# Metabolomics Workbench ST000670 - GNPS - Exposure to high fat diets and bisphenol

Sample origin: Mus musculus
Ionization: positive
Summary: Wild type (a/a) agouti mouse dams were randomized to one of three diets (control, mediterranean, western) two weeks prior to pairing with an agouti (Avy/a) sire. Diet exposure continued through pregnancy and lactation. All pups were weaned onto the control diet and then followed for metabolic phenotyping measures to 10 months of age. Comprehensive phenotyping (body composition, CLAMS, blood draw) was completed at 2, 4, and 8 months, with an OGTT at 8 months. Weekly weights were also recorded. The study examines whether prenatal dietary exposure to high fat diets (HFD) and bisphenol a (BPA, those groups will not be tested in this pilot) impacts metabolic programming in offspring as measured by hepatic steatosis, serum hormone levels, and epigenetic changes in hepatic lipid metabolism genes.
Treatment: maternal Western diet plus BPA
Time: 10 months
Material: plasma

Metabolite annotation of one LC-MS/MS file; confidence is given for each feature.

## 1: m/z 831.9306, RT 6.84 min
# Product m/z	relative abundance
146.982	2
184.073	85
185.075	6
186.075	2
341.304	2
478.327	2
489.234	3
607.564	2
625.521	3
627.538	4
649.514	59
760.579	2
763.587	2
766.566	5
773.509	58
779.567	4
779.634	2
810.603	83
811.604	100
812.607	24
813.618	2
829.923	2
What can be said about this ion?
No confident match or formula.

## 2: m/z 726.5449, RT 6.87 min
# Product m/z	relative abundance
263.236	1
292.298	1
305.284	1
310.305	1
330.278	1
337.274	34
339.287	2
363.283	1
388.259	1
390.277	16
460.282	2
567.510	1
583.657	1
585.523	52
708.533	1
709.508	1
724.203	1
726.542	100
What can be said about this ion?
[M+H]+ of PE O-36:4, C41H76NO7P.
Annotated peaks: 726.542: C41H77NO7P+ (precursor); 585.523: C39H69O3+ (C2H8NO4P lost); 339.287: C21H39O3+; 337.274: C21H37O3+

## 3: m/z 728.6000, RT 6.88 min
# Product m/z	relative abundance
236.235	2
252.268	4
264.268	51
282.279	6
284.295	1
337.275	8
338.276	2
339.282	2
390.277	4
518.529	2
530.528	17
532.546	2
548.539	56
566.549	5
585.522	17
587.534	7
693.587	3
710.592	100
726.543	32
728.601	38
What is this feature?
Fragments are those of a hexosylceramide. Mass fits HexCer 18:1;O2/18:0, C42H81NO8, as [M+H]+. Double-bond positions are not determined.
Annotated peaks: 728.601: C42H82NO8+ (precursor); 710.592: C42H80NO7+ (H2O lost); 585.522: C39H69O3+ (C3H13NO5 lost); 566.549: C36H72NO3+ (C6H10O5 lost); 548.539: C36H70NO2+ (C6H12O6 lost); 530.528: C36H68NO+ (C6H14O7 lost); 337.275: C21H37O3+; 282.279: C18H36NO+; 264.268: C18H34N+; 252.268: C17H34N+

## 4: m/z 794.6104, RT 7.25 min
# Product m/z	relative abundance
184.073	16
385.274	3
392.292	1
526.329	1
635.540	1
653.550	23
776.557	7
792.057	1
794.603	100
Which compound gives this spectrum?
Lipid: PC O-38:5 (C46H84NO7P, [M+H]+). Only the total of carbons and double bonds is known.
Annotated peaks: 794.603: C46H85NO7P+ (precursor); 184.073: C5H15NO4P+

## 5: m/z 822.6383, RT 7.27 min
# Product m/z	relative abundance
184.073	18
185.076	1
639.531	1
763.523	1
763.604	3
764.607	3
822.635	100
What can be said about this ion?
Lipid: PC O-40:5 (C48H88NO7P, [M+H]+). Sum composition; the individual chains are not resolved.
Annotated peaks: 822.635: C48H89NO7P+ (precursor); 763.604: C46H84O6P+ (C2H5NO lost); 184.073: C5H15NO4P+

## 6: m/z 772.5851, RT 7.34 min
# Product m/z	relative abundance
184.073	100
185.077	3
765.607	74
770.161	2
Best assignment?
Best ion formula, uncertain: C43H83NO8P+.
Annotated peaks: 184.073: C5H15NO4P+

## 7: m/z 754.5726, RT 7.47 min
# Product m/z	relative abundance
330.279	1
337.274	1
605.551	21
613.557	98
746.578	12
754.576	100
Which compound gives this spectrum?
Ion formula C43H81NO7P+; adduct and structure open. Likely class: Glycerophospholipids.
Annotated peaks: 754.576: C43H81NO7P+ (precursor); 613.557: C41H73O3+ (C2H8NO4P lost); 605.551: C39H73O4+ (C4H8NO3P lost)

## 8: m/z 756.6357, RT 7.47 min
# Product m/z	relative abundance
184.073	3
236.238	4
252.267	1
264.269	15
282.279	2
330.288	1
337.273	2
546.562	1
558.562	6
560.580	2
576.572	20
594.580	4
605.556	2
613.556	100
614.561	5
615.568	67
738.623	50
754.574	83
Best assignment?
[M+H]+ of HexCer 38:1;O2, C44H85NO8.
Annotated peaks: 738.623: C44H84NO7+ (H2O lost); 615.568: C41H75O3+ (C3H11NO5 lost); 613.556: C41H73O3+ (C3H13NO5 lost); 576.572: C38H74NO2+ (C6H12O6 lost); 558.562: C38H72NO+ (C6H14O7 lost); 264.269: C18H34N+

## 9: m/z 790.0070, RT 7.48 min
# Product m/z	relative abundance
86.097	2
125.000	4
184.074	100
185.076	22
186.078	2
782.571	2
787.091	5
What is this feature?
Unknown.

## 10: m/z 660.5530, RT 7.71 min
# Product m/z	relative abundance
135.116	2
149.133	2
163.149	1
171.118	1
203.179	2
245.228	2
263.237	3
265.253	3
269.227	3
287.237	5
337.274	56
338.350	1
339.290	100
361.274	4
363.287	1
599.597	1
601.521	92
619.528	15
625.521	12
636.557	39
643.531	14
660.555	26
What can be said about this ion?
Ion formula C41H74NO5+; adduct and structure open. Likely class: Glycerolipids.
Annotated peaks: 660.555: C41H74NO5+ (precursor); 643.531: C41H71O5+ (NH3 lost); 625.521: C41H69O4+ (H2O + NH3 lost); 619.528: C39H71O5+ (C2H3N lost); 601.521: C39H69O4+ (C2H5NO lost); 361.274: C23H37O3+; 339.290: C21H39O3+; 337.274: C21H37O3+; 287.237: C20H31O+

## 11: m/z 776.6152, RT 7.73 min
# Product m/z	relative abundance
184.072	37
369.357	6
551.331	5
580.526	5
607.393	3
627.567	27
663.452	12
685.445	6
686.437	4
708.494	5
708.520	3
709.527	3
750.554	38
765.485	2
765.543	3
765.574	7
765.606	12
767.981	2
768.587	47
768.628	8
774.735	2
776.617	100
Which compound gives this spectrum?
PC 35:0, C43H86NO8P, [M+H]+; phosphatidylcholine by its class-specific fragments.
Annotated peaks: 776.617: C43H87NO8P+ (precursor); 184.072: C5H15NO4P+

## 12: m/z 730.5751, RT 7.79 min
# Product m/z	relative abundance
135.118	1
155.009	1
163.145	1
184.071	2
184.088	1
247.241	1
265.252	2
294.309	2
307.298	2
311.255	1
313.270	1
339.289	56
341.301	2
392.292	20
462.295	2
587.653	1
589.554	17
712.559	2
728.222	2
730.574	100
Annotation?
Ion formula C41H81NO7P+; adduct and structure open. Likely class: Glycerophospholipids.
Annotated peaks: 730.574: C41H81NO7P+ (precursor); 712.559: C41H79NO6P+ (H2O lost); 589.554: C39H73O3+ (C2H8NO4P lost); 339.289: C21H39O3+; 307.298: C21H39O+; 265.252: C18H33O+
